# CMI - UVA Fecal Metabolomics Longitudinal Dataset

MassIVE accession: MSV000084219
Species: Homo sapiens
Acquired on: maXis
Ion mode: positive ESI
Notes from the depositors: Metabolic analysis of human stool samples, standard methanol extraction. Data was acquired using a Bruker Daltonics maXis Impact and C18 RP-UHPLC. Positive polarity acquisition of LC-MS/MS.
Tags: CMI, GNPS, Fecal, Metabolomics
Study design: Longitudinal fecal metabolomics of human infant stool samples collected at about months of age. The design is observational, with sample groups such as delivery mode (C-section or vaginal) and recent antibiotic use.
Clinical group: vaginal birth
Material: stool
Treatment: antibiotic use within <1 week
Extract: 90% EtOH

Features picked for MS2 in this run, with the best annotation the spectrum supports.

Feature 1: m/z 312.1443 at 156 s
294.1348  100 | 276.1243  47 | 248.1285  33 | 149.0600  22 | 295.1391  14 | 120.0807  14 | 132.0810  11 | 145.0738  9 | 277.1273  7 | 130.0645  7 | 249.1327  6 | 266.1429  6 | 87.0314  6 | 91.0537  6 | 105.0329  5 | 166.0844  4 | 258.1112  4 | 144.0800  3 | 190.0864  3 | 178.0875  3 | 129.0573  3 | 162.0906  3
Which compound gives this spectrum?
Ion C15H22NO6+, likely [M+H]+ of C15H21NO6; structure open.
Peak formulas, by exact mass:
- 91.0537: C7H7+
- 105.0329: C7H5O+
- 120.0807: C8H10N+
- 130.0645: C9H8N+
- 132.0810: C9H10N+
- 149.0600: C9H9O2+
- 248.1285: C14H18NO3+
- 258.1112: C15H16NO3+
- 276.1243: C15H18NO4+
- 294.1348: C15H20NO5+
Chance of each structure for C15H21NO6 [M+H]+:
- 0.13 CC1OC(O)(CNC(Cc2ccccc2)C(=O)O)C(O)C1O (in silico)
- 0.87 something else

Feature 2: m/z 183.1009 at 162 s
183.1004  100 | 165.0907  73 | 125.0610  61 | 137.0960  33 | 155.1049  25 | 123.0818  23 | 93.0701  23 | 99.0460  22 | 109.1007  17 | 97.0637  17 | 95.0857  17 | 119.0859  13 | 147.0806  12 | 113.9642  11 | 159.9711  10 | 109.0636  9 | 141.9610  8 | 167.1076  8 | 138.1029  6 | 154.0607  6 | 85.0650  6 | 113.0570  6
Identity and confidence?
Composition C10H15O3+; not identified further.
Peak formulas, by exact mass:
- 85.0650: C5H9O+
- 93.0701: C7H9+
- 95.0857: C7H11+
- 97.0637: C6H9O+
- 109.0636: C7H9O+
- 109.1007: C8H13+
- 119.0859: C9H11+
- 137.0960: C9H13O+
- 147.0806: C10H11O+
- 165.0907: C10H13O2+
- 183.1004: C10H15O3+ (precursor)

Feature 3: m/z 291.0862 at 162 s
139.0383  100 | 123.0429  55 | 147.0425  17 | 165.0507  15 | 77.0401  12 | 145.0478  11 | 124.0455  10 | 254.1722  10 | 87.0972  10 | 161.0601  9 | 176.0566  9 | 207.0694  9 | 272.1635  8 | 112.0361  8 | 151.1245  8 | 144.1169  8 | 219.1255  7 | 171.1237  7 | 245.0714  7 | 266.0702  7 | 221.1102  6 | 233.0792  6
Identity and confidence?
Composition C15H15O6+; not identified further. Likely class: Flavonoids.
Peak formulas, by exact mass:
- 123.0429: C7H7O2+
- 139.0383: C7H7O3+
- 161.0601: C10H9O2+
- 233.0792: C13H13O4+
Chance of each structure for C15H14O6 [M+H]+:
- 0.25 epicatechin, Oc1cc(O)c2c(c1)OC(c1ccc(O)c(O)c1)C(O)C2
- 0.04 3`,4,4`,5,7-Pentahydroxyflavan, Oc1cc(O)c2c(c1)OC(c1ccc(O)c(O)c1)CC2O
- 0.71 something else

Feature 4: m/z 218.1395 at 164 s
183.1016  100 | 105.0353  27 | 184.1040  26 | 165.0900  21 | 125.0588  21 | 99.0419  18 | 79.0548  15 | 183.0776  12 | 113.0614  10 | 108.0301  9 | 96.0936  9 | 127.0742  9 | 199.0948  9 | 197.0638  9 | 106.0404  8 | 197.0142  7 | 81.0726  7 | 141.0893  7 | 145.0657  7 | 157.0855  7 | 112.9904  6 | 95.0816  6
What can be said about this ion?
Composition C10H20NO4+; not identified further.
Peak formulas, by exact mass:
- 79.0548: C6H7+
- 125.0588: C7H9O2+
- 127.0742: C7H11O2+
- 157.0855: C8H13O3+
- 165.0900: C10H13O2+
- 183.1016: C10H15O3+

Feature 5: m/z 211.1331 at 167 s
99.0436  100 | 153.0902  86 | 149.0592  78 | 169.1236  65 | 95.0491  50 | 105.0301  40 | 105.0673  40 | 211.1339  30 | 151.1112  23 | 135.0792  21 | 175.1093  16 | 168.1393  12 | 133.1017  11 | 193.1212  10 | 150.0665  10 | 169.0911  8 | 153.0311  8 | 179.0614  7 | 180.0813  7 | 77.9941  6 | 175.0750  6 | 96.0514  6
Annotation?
Ion C12H19O3+, likely [M+H]+ of C12H18O3; structure open.
Peak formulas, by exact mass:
- 95.0491: C6H7O+
- 99.0436: C5H7O2+
- 133.1017: C10H13+
- 149.0592: C9H9O2+
- 151.1112: C10H15O+
- 153.0902: C9H13O2+
- 193.1212: C12H17O2+
- 211.1339: C12H19O3+ (precursor)

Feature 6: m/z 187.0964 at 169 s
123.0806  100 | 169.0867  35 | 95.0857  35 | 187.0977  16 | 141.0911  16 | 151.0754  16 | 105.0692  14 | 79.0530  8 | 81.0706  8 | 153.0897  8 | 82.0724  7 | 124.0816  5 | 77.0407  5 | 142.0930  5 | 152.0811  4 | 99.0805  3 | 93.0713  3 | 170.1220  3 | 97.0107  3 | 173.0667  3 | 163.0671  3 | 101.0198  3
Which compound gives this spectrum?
Ion C9H15O4+, likely [M+H]+ of C9H14O4; structure open.
Peak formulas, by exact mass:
- 81.0706: C6H9+
- 95.0857: C7H11+
- 105.0692: C8H9+
- 123.0806: C8H11O+
- 141.0911: C8H13O2+
- 151.0754: C9H11O2+
- 169.0867: C9H13O3+
- 187.0977: C9H15O4+ (precursor)
Chance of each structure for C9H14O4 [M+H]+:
- 0.06 3-(7-oxooxepan-2-yl)propanoic acid, O=C(O)CCC1CCCCC(=O)O1
- 0.94 something else

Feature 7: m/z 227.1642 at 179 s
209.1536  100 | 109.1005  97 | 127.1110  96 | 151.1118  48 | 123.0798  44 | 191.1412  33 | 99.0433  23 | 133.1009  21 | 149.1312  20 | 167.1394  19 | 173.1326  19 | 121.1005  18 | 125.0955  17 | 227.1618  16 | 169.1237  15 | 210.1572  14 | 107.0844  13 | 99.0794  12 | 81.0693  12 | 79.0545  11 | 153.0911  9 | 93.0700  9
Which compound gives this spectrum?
Composition C13H23O3+; not identified further.
Peak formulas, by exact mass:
- 79.0545: C6H7+
- 81.0693: C6H9+
- 93.0700: C7H9+
- 99.0433: C5H7O2+
- 99.0794: C6H11O+
- 107.0844: C8H11+
- 109.1005: C8H13+
- 121.1005: C9H13+
- 123.0798: C8H11O+
- 125.0955: C8H13O+
- 127.1110: C8H15O+
- 133.1009: C10H13+
- 151.1118: C10H15O+
- 153.0911: C9H13O2+
- 173.1326: C13H17+
- 209.1536: C13H21O2+
- 227.1618: C13H23O3+ (precursor)

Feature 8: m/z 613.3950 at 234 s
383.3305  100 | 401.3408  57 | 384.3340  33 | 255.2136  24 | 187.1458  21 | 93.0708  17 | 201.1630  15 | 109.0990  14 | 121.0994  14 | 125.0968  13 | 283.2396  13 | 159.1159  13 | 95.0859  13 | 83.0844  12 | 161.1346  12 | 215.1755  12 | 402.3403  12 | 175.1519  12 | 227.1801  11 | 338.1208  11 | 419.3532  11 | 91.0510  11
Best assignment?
Ion C33H57O10+, likely [M+H]+ of C33H56O10; structure open. Likely class: Steroids and steroid derivatives.
Peak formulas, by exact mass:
- 83.0844: C6H11+
- 93.0708: C7H9+
- 95.0859: C7H11+
- 125.0968: C8H13O+
- 159.1159: C12H15+
- 201.1630: C15H21+
- 227.1801: C17H23+
- 383.3305: C27H43O+
- 401.3408: C27H45O2+
- 419.3532: C27H47O3+
Chance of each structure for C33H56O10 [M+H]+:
- 0.15 cholestane-3,7,12,25-tetrol-3-glucuronide, CC(CCCC(C)(C)O)C1CCC2C3C(O)CC4CC(OC5OC(C(=O)O)C(O)C(O)C5O)CCC4(C)C3CC(O)C12C
- 0.85 something else

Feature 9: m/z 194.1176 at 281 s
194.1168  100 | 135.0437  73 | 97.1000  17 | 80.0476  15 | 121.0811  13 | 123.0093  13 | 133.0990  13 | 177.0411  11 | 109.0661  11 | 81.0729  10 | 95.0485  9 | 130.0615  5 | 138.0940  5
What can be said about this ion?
Composition C11H16NO2+; not identified further.
Peak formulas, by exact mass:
- 95.0485: C6H7O+
- 97.1000: C7H13+
- 135.0437: C8H7O2+
- 194.1168: C11H16NO2+ (precursor)

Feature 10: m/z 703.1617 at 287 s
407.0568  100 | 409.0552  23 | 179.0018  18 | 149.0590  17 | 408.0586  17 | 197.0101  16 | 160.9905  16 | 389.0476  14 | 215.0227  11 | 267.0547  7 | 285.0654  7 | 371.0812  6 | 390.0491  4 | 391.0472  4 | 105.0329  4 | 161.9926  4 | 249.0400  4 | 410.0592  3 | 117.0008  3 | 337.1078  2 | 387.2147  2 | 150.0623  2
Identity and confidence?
Level 4: C29H33F2N2O14S+.
Peak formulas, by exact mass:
- 105.0329: C7H5O+
- 149.0590: C9H9O2+

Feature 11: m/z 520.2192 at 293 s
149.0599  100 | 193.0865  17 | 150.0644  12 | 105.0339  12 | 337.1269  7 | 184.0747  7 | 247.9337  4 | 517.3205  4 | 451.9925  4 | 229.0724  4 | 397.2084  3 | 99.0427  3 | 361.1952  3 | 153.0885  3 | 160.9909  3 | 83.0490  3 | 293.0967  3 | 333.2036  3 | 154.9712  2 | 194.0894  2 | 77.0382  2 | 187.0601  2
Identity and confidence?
Ion C26H34NO10+, likely [M+NH4]+ of C26H30O10; structure open. Likely class: Benzene and substituted derivatives.
Peak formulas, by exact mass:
- 105.0339: C7H5O+
- 149.0599: C9H9O2+
- 184.0747: C12H10NO+
- 193.0865: C11H13O3+
- 337.1269: C17H21O7+
Chance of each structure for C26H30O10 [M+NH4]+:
- 0.23 O=C(CCC(=O)OCCOCCOC(=O)c1ccccc1)OCCOCCOC(=O)c1ccccc1 (in silico)
- 0.77 something else

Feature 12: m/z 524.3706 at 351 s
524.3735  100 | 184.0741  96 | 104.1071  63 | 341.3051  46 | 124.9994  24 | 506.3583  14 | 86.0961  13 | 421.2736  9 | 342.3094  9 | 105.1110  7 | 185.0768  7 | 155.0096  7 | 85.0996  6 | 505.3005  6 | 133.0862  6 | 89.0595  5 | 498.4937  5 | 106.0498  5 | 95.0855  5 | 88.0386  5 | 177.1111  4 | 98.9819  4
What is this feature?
Level 3: LPC 18:0 | C26H54NO7P | [M+H]+.
Peak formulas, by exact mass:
- 86.0961: C5H12N+
- 88.0386: C3H6NO2+
- 95.0855: C7H11+
- 104.1071: C5H14NO+
- 106.0498: C3H8NO3+
- 124.9994: C2H6O4P+
- 155.0096: C3H8O5P+
- 184.0741: C5H15NO4P+
- 341.3051: C21H41O3+
- 506.3583: C26H53NO6P+
- 524.3735: C26H55NO7P+ (precursor)

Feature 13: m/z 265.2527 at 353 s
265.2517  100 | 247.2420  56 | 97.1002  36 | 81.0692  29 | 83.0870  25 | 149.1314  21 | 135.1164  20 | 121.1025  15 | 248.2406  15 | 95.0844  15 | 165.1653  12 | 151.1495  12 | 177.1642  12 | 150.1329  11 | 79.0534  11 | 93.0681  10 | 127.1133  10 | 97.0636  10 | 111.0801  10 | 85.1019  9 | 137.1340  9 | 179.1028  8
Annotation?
Composition C18H33O+; not identified further. Likely class: Fatty Acyls. May be an in-source fragment.
Peak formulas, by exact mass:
- 79.0534: C6H7+
- 81.0692: C6H9+
- 85.1019: C6H13+
- 95.0844: C7H11+
- 97.0636: C6H9O+
- 97.1002: C7H13+
- 111.0801: C7H11O+
- 135.1164: C10H15+
- 149.1314: C11H17+
- 177.1642: C13H21+
- 247.2420: C18H31+
- 265.2517: C18H33O+ (precursor)

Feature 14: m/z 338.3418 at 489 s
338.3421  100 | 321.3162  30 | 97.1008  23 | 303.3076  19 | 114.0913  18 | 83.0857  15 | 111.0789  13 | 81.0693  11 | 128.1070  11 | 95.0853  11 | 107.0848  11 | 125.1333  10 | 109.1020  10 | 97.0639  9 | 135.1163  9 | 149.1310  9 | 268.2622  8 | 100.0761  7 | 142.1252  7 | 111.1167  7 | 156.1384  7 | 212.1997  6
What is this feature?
C22H43NO, seen as [M+H]+: FA 22:1 amide. Class: fatty acid amide.
Peak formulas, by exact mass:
- 81.0693: C6H9+
- 83.0857: C6H11+
- 95.0853: C7H11+
- 97.0639: C6H9O+
- 97.1008: C7H13+
- 100.0761: C5H10NO+
- 107.0848: C8H11+
- 109.1020: C8H13+
- 111.1167: C8H15+
- 114.0913: C6H12NO+
- 125.1333: C9H17+
- 128.1070: C7H14NO+
- 135.1163: C10H15+
- 156.1384: C9H18NO+
- 212.1997: C13H26NO+
- 268.2622: C17H34NO+
- 321.3162: C22H41O+
- 338.3421: C22H44NO+ (precursor)
